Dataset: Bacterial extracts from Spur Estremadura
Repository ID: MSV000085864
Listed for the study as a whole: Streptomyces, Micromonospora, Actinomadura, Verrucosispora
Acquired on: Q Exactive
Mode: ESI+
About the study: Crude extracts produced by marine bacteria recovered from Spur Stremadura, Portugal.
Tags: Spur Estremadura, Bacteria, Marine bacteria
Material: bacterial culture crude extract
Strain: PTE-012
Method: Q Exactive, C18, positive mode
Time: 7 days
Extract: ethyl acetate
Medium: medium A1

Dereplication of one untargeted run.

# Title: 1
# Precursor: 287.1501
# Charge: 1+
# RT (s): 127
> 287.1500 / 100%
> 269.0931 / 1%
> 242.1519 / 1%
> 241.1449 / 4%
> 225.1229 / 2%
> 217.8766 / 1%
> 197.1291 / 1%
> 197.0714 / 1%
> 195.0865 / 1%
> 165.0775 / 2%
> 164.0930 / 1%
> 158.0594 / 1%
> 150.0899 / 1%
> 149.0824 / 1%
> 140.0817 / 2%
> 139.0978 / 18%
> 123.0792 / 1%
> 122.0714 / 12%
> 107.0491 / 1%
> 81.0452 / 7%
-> Ion C15H19N4O2+, likely [M+H]+ of C15H18N4O2; structure open.
Annotated peaks: 287.1500 C15H19N4O2+ (precursor); 241.1449 C14H17N4+ (loss of CH2O2); 197.0714 C12H9N2O+ (loss of C3H10N2O); 165.0775 C7H9N4O+; 158.0594 C10H8NO+; 140.0817 C6H10N3O+; 139.0978 C6H11N4+; 122.0714 C6H8N3+; 81.0452 C4H5N2+
Candidates for C15H18N4O2 [M+H]+, with the chance of each: Cc1ncc(CNC(=O)C(O)Cc2ccccc2)c(N)n1 (in silico) (0.23); other (0.77)

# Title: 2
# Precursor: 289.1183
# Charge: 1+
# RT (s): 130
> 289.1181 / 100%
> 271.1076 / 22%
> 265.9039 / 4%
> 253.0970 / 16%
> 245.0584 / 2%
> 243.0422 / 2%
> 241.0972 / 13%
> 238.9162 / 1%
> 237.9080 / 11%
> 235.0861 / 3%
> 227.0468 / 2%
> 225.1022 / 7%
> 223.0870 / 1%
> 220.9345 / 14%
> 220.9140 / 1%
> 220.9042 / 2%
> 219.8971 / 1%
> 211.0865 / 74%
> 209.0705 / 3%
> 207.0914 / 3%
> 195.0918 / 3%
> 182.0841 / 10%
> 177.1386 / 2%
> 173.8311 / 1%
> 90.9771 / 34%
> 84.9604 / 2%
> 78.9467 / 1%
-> Ion C15H17N2O4+, likely [M+H]+ of C15H16N2O4; structure open.
Annotated peaks: 289.1181 C15H17N2O4+ (precursor); 271.1076 C15H15N2O3+ (loss of H2O); 253.0970 C15H13N2O2+ (loss of 2 H2O); 241.0972 C14H13N2O2+ (loss of CH4O2); 235.0861 C15H11N2O+ (loss of 3 H2O); 225.1022 C14H13N2O+ (loss of CH2O2 + H2O); 211.0865 C13H11N2O+ (loss of C2H6O3); 209.0705 C13H9N2O+ (loss of C2H8O3); 207.0914 C14H11N2+ (loss of CH6O4); 195.0918 C13H11N2+ (loss of C2H6O4); 182.0841 C12H10N2+•
Candidates for C15H16N2O4 [M+H]+, with the chance of each: OCC(O)C(O)C(O)c1nccc2c1[nH]c1ccccc12 (in silico) (0.11); other (0.89)

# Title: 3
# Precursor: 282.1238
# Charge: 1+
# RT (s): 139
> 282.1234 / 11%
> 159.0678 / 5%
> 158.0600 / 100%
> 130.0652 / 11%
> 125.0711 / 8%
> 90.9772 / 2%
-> Ion C16H16N3O2+, likely [M+H]+ of C16H15N3O2; structure open. Class: Quinolines and derivatives.
Annotated peaks: 282.1234 C16H16N3O2+ (precursor); 158.0600 C10H8NO+; 130.0652 C9H8N+; 125.0711 C6H9N2O+

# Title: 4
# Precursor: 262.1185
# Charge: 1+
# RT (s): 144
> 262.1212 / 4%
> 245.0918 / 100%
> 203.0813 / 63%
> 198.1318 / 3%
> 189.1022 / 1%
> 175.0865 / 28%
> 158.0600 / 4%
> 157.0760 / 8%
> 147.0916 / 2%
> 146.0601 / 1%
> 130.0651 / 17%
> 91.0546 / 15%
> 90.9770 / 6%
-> Ion formula C13H16N3O3+; adduct and structure open.
Annotated peaks: 262.1212 C13H16N3O3+ (precursor); 245.0918 C13H13N2O3+ (loss of NH3); 203.0813 C11H11N2O2+ (loss of C2H5NO); 175.0865 C10H11N2O+ (loss of C3H5NO2); 158.0600 C10H8NO+; 157.0760 C10H9N2+; 130.0651 C9H8N+; 91.0546 C7H7+

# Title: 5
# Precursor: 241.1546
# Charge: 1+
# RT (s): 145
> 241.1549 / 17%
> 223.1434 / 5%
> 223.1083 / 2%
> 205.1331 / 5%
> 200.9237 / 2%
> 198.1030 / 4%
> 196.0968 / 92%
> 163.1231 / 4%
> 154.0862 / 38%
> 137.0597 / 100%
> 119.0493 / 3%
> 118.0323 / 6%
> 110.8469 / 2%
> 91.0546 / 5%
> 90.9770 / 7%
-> Ion C12H21N2O3+, likely [M+NH4]+ of C12H17NO3; structure open. Class: Phenols.
Annotated peaks: 241.1549 C12H21N2O3+ (precursor); 223.1434 C12H19N2O2+ (loss of H2O); 205.1331 C12H17N2O+ (loss of 2 H2O); 196.0968 C10H14NO3+ (loss of C2H7N); 163.1231 C10H15N2+ (loss of C2H6O3); 154.0862 C8H12NO2+ (loss of C4H9NO); 137.0597 C8H9O2+; 91.0546 C7H7+
Candidates for C12H17NO3 [M+NH4]+, with the chance of each: N-[2-(3,4-dihydroxyphenyl)ethyl]butanamide, CCCC(=O)NCCc1ccc(O)c(O)c1 (in silico) (0.21); other (0.79)

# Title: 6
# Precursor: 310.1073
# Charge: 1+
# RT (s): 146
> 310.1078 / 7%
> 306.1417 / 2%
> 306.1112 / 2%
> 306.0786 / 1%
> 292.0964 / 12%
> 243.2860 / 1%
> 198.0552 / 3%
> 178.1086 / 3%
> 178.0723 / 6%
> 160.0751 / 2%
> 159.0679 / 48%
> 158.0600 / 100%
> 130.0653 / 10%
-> Ion C18H16NO4+, likely [M+H]+ of C18H15NO4; structure open.
Annotated peaks: 310.1078 C18H16NO4+ (precursor); 292.0964 C18H14NO3+ (loss of H2O); 159.0679 C10H9NO+•; 158.0600 C10H8NO+; 130.0653 C9H8N+

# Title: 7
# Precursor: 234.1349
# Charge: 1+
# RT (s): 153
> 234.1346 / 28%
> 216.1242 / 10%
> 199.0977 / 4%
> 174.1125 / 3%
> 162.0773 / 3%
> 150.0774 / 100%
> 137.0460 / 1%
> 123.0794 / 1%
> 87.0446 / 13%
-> Ion C11H16N5O+, likely [M+H]+ of C11H15N5O; structure open.
Annotated peaks: 234.1346 C11H16N5O+ (precursor); 216.1242 C11H14N5+ (loss of H2O); 199.0977 C11H11N4+ (loss of H2O + NH3); 150.0774 C6H8N5+ (loss of C5H8O)
Candidates for C11H15N5O [M+H]+, with the chance of each: 2-methyl-4-[(9-methylpurin-6-yl)amino]but-2-en-1-ol, CC(=CCNc1ncnc2c1ncn2C)CO (0.30); 2-methyl-4-[(7-methylpurin-6-yl)amino]but-2-en-1-ol, CC(=CCNc1ncnc2ncn(C)c12)CO (0.04); CC(=CCNc1ncn(C)c2ncnc1-2)CO (in silico) (0.04); CC(=CCN(C)c1ncnc2nc[nH]c12)CO (in silico) (0.03); other (0.59)

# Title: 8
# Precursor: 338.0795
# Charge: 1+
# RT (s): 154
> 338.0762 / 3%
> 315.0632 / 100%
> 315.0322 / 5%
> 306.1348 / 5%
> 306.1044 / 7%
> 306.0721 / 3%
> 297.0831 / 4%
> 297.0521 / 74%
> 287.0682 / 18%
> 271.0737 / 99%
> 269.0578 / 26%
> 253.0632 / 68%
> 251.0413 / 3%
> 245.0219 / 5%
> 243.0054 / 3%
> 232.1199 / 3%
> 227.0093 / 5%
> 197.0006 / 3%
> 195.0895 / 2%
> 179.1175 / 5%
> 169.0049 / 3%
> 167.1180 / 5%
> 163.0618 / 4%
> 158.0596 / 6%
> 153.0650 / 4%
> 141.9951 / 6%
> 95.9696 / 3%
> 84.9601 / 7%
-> Unassigned.

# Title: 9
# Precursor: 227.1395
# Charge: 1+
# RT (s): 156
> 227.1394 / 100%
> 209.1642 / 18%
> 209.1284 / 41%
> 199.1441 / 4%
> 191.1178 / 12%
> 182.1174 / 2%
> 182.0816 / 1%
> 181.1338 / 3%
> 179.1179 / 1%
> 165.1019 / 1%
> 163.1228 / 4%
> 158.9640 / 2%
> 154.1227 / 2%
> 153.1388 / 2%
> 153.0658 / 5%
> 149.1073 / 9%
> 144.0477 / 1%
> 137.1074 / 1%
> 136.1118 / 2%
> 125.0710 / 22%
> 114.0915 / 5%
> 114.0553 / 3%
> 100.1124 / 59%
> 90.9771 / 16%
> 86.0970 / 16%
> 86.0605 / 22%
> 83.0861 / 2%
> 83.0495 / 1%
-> Ion C11H19N2O3+, likely [M+H]+ of C11H18N2O3; structure open.
Annotated peaks: 227.1394 C11H19N2O3+ (precursor); 209.1284 C11H17N2O2+ (loss of H2O); 199.1441 C10H19N2O2+ (loss of CO); 191.1178 C11H15N2O+ (loss of 2 H2O); 181.1338 C10H17N2O+ (loss of CH2O2); 163.1228 C10H15N2+ (loss of CH2O2 + H2O); 153.0658 C7H9N2O2+ (loss of C4H10O); 149.1073 C9H13N2+ (loss of C2H6O3); 125.0710 C6H9N2O+; 114.0915 C6H12NO+; 114.0553 C5H8NO2+; 100.1124 C6H14N+; 86.0970 C5H12N+; 86.0605 C4H8NO+

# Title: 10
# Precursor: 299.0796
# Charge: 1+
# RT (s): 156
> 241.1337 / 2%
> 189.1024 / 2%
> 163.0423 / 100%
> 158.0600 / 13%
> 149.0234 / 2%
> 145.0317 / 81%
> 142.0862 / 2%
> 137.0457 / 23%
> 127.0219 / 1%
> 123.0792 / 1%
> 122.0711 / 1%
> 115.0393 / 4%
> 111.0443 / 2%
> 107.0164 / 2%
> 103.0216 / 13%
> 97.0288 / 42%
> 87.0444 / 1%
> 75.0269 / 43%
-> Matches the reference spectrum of 5'-Methylthioinosine. Formula C11H14N4O4S, ion [M+H]+, structure OC1C(CSC)OC(n2cnc3c(=O)nc[nH]c32)C1O.
Annotated peaks: 163.0423 C6H11O3S+ (*C1OC(CSC)C(O)C1O); 145.0317 C6H9O2S+; 137.0457 C5H5N4O+ (*n1cnc2c(=O)nc[nH]c21); 127.0219 C6H7OS+; 115.0393 C5H7O3+; 107.0164 C3H7O2S+; 103.0216 C4H7OS+; 97.0288 C5H5O2+; 87.0444 C4H7O2+; 75.0269 C3H7S+

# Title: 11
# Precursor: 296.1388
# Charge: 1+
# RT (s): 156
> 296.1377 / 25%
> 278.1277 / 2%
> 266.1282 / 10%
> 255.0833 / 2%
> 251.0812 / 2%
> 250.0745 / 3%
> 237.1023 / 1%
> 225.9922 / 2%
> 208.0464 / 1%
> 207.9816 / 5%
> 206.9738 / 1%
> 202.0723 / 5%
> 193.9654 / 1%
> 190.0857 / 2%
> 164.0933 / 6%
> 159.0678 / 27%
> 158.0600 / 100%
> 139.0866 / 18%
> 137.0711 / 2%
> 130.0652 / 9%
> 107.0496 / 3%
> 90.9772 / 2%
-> Ion C17H18N3O2+, likely [M+H]+ of C17H17N3O2; structure open.
Annotated peaks: 296.1377 C17H18N3O2+ (precursor); 266.1282 C16H16N3O+ (loss of CH2O); 159.0678 C10H9NO+•; 158.0600 C10H8NO+; 139.0866 C7H11N2O+; 130.0652 C9H8N+

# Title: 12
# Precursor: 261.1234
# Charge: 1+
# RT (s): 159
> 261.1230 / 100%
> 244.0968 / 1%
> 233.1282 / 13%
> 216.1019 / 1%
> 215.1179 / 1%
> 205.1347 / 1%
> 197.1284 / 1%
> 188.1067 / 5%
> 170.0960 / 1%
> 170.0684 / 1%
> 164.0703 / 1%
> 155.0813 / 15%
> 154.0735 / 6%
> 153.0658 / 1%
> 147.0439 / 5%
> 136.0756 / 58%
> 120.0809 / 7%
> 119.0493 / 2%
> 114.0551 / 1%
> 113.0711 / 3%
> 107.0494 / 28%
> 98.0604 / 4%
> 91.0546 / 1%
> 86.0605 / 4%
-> C14H16N2O3, [M+H]+: cyclo(tyrosyl-prolyl) or an isomer (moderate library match). C1CCC2C(O)=NC(Cc3ccc(O)cc3)C(=O)N12.
Annotated peaks: 261.1230 C14H17N2O3+ (precursor); 233.1282 C13H17N2O2+ (loss of CO); 188.1067 C12H14NO+ (loss of C2H3NO2); 155.0813 C7H11N2O2+; 154.0735 C7H10N2O2+•; 147.0439 C9H7O2+; 136.0756 C8H10NO+; 119.0493 C8H7O+; 113.0711 C5H9N2O+; 107.0494 C7H7O+; 98.0604 C5H8NO+

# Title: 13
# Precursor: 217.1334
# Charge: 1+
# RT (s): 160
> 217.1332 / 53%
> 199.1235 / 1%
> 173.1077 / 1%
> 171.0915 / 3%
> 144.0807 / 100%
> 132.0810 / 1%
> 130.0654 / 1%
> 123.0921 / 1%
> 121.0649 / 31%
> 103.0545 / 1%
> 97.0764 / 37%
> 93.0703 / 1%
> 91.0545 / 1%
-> Ion formula C13H17N2O+; adduct and structure open.
Annotated peaks: 217.1332 C13H17N2O+ (precursor); 144.0807 C10H10N+ (loss of C3H7NO); 121.0649 C8H9O+ (loss of C5H8N2); 97.0764 C5H9N2+

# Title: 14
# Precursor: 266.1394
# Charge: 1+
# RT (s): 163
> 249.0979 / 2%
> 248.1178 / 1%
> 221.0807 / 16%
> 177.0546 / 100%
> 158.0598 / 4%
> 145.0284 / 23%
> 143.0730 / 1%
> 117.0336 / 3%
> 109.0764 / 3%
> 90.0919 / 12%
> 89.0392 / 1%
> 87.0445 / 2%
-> Ion formula C14H20NO4+; adduct and structure open. Class: Cinnamic acids and derivatives.
Annotated peaks: 221.0807 C12H13O4+ (loss of C2H7N); 177.0546 C10H9O3+ (loss of C4H11NO); 145.0284 C9H5O2+; 90.0919 C4H12NO+

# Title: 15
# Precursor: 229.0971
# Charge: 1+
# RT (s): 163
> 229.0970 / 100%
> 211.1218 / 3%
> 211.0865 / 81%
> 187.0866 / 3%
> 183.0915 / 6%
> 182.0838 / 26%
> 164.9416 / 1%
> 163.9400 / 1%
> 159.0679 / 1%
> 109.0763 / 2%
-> Ion C13H13N2O2+, likely [M+H]+ of C13H12N2O2; structure open.
Annotated peaks: 229.0970 C13H13N2O2+ (precursor); 211.0865 C13H11N2O+ (loss of H2O); 183.0915 C12H11N2+ (loss of CH2O2); 182.0838 C12H10N2+•
Candidates for C13H12N2O2 [M+H]+, with the chance of each: 2-(2-aminoanilino)benzoic acid, Nc1ccccc1Nc1ccccc1C(=O)O (0.18); 1-(9H-pyrido[3,4-b]indol-1-yl)ethane-1,2-diol, OCC(O)c1nccc2c1[nH]c1ccccc12 (0.09); 9-amino-1,2-dihydroacridine-1,2-diol, Nc1c2c(nc3ccccc13)C=CC(O)C2O (0.09); other (0.64)

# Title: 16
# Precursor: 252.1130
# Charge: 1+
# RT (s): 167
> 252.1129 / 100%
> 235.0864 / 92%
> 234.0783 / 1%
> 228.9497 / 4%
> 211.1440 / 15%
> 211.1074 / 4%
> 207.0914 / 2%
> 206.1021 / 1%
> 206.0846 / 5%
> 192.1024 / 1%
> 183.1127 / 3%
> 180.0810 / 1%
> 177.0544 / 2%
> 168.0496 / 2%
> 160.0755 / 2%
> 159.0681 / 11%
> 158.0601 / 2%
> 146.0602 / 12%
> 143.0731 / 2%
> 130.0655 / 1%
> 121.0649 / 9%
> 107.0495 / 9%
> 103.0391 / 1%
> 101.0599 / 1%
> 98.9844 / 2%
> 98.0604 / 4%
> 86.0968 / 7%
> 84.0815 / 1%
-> Ion C15H14N3O+, likely [M+H]+ of C15H13N3O; structure open.
Annotated peaks: 252.1129 C15H14N3O+ (precursor); 235.0864 C15H11N2O+ (loss of NH3); 159.0681 C10H9NO+•; 146.0602 C9H8NO+; 121.0649 C8H9O+; 107.0495 C7H7O+; 98.0604 C5H8NO+
Candidates for C15H13N3O [M+H]+, with the chance of each: 2-(2-hydroxyphenyl)-1H-indole-5-carboximidamide, N=C(N)c1ccc2[nH]c(-c3ccccc3O)cc2c1 (0.38); 4-(1,2-benzoxazin-2-yl)benzenecarboximidamide, N=C(N)c1ccc(N2C=Cc3ccccc3O2)cc1 (0.05); other (0.57)

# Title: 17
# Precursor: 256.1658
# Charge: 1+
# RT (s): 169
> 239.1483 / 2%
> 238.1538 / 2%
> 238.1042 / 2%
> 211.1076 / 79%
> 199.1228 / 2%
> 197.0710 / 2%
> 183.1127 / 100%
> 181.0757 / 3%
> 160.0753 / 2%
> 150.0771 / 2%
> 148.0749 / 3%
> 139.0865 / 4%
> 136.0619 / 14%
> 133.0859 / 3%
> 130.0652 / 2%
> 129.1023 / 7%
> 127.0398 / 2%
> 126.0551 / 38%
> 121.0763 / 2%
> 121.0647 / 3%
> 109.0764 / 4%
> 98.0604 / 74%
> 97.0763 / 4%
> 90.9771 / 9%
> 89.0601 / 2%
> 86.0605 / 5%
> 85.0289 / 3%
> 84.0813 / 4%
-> Ion C12H22N3O3+, likely [M+H]+ of C12H21N3O3; structure open.
Annotated peaks: 211.1076 C10H15N2O3+ (loss of C2H7N); 183.1127 C9H15N2O2+ (loss of C3H7NO); 139.0865 C7H11N2O+; 129.1023 C6H13N2O+; 126.0551 C6H8NO2+; 98.0604 C5H8NO+; 86.0605 C4H8NO+

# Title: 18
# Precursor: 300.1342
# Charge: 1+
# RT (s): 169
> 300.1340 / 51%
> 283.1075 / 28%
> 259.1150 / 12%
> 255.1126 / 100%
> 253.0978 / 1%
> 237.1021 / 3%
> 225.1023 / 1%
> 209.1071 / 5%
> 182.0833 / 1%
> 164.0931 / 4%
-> Ion C16H18N3O3+, likely [M+H]+ of C16H17N3O3; structure open.
Annotated peaks: 300.1340 C16H18N3O3+ (precursor); 283.1075 C16H15N2O3+ (loss of NH3); 255.1126 C15H15N2O2+ (loss of CH3NO); 209.1071 C14H13N2+ (loss of C2H5NO3)

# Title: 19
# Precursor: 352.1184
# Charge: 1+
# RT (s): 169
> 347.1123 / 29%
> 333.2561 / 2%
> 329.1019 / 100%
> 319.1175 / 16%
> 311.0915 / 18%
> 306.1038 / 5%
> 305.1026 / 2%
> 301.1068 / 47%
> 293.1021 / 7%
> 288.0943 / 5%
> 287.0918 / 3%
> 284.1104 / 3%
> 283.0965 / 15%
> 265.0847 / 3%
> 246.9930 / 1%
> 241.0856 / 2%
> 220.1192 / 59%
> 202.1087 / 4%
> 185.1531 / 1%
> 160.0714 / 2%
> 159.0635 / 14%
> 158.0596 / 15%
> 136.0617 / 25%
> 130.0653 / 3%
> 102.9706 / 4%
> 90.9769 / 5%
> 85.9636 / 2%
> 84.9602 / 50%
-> No confident match or formula.

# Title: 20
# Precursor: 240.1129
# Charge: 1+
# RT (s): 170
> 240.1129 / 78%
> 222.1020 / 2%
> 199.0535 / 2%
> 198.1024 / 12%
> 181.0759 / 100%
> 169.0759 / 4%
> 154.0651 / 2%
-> Ion C14H14N3O+, likely [M+H]+ of C14H13N3O; structure open.
Annotated peaks: 240.1129 C14H14N3O+ (precursor); 198.1024 C12H12N3+ (loss of C2H2O); 181.0759 C12H9N2+ (loss of C2H5NO); 169.0759 C11H9N2+ (loss of C3H5NO)
Candidates for C14H13N3O [M+H]+, with the chance of each: CC(=O)NCc1nccc2c1[nH]c1ccccc12 (in silico) (0.10); N-(4-quinoxalin-6-ylbut-3-ynyl)acetamide, CC(=O)NCCC#Cc1ccc2nccnc2c1 (0.05); N-(4-quinoxalin-2-ylbut-3-ynyl)acetamide, CC(=O)NCCC#Cc1cnc2ccccc2n1 (0.04); other (0.81)

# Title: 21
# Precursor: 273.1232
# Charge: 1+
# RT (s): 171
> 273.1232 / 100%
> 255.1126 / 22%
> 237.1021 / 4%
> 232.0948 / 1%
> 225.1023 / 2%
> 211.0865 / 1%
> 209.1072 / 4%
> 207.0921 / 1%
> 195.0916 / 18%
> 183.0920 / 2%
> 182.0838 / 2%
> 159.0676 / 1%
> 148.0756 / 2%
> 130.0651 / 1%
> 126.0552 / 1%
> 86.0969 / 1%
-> Ion C15H17N2O3+, likely [M+H]+ of C15H16N2O3; structure open.
Annotated peaks: 273.1232 C15H17N2O3+ (precursor); 255.1126 C15H15N2O2+ (loss of H2O); 237.1021 C15H13N2O+ (loss of 2 H2O); 225.1023 C14H13N2O+ (loss of CH4O2); 211.0865 C13H11N2O+ (loss of C2H6O2); 209.1072 C14H13N2+ (loss of CH2O2 + H2O); 207.0921 C14H11N2+ (loss of CH6O3); 195.0916 C13H11N2+ (loss of C2H6O3); 183.0920 C12H11N2+ (loss of C3H6O3); 148.0756 C9H10NO+; 130.0651 C9H8N+; 126.0552 C6H8NO2+; 86.0969 C5H12N+
Candidates for C15H16N2O3 [M+H]+, with the chance of each: OCC(O)C(O)Cc1nccc2c1[nH]c1ccccc12 (in silico) (0.19); 4-(9H-Pyrido[3,4-b]indol-1-yl)-1,2,4-butanetriol, OCC(O)CC(O)c1nccc2c1[nH]c1ccccc12 (0.04); other (0.77)

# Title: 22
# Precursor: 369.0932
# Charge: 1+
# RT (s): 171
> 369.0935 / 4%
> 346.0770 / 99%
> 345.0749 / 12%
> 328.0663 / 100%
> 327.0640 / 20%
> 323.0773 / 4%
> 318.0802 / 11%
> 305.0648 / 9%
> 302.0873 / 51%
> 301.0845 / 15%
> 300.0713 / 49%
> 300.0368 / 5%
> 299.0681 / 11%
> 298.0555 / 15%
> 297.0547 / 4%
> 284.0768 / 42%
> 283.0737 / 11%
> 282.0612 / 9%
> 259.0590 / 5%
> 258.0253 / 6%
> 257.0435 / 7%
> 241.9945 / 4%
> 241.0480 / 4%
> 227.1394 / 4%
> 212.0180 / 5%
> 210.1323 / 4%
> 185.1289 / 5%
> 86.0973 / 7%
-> Unknown.
